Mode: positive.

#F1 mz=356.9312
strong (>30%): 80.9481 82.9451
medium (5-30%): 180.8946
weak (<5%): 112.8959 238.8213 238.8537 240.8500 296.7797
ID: Unassigned. RT = 0.6 min

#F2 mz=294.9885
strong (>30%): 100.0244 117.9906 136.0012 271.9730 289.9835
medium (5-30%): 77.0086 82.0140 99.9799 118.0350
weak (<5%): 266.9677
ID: Not annotated. RT = 0.5 min

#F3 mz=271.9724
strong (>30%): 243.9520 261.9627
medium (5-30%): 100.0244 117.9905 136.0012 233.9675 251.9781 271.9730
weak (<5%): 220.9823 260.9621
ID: No annotation. RT = 0.5 min

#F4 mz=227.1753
strong (>30%): 100.1121 [C6H14N+] 209.1651 [C12H21N2O+] 227.1757 [C12H23N2O2+ precursor]
medium (5-30%): 83.0857 [C6H11+]
weak (<5%): 93.0699 107.0858 135.0807 163.0751 181.0853 182.9347
ID: Composition C12H23N2O2+; not identified further. RT = 0.3 min

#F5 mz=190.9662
strong (>30%): 172.9556 [C7H3Cl2O+] 190.9661 [C7H5Cl2O2+ precursor]
medium (5-30%): 129.0101 139.0058 146.9763 [C6H5Cl2+]
weak (<5%): 111.0441
ID: C7H5Cl2O2+; most likely C7H4Cl2O2 as [M+H]+. No structure assigned. Likely class: Benzene and substituted derivatives. RT = 0.5 min.
Structure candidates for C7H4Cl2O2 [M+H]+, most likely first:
2,4-Dichlorobenzoic acid, O=C(O)c1ccc(Cl)cc1Cl, p=0.30
2,6-dichlorobenzoic acid, O=C(O)c1c(Cl)cccc1Cl, p=0.10
2,5-dichlorobenzoic acid, O=C(O)c1cc(Cl)ccc1Cl, p=0.09
3,4-dichlorobenzoic acid, O=C(O)c1ccc(Cl)c(Cl)c1, p=0.05
2,3-dichlorobenzoic acid, O=C(O)c1cccc(Cl)c1Cl, p=0.05
other, p=0.41

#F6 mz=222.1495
strong (>30%): 222.1491 [C13H20NO2+ precursor]
medium (5-30%): 107.0856 [C8H11+] 116.0707 [C5H10NO2+]
weak (<5%): 91.0543 [C7H7+] 98.0602 [C5H8NO+] 164.9207 176.1069 [C11H14NO+] 178.1227 [C11H16NO+] 204.1021 204.1413
ID: Composition C13H20NO2+; not identified further. RT = 0.7 min

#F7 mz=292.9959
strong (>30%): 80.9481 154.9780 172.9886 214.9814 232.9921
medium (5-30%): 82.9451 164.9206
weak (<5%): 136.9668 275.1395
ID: Not annotated. RT = 0.7 min

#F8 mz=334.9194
strong (>30%): 316.9091 [C13H5Cl4O+]
medium (5-30%): 219.9843 [C12H6Cl2+•] 253.9451 254.9530 [C12H6Cl3+] 255.9607 [C12H7Cl3+•] 281.9403 [C13H5Cl3O+•] 290.9301 [C12H7Cl4+] 334.9193 [C13H7Cl4O2+ precursor]
weak (<5%): 289.1443
ID: C13H7Cl4O2+; most likely C13H6Cl4O2 as [M+H]+. No structure assigned. Likely class: Benzene and substituted derivatives. RT = 0.2 min

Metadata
Source given for the study: environmental samples
Instrument: Q Exactive
Study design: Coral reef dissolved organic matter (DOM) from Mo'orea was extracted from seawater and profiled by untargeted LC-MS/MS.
Material: seawater DOM (PPL extract)
Setting: coral reef, Mo'orea
Method: Q Exactive LC-MS/MS, PPL extract
Data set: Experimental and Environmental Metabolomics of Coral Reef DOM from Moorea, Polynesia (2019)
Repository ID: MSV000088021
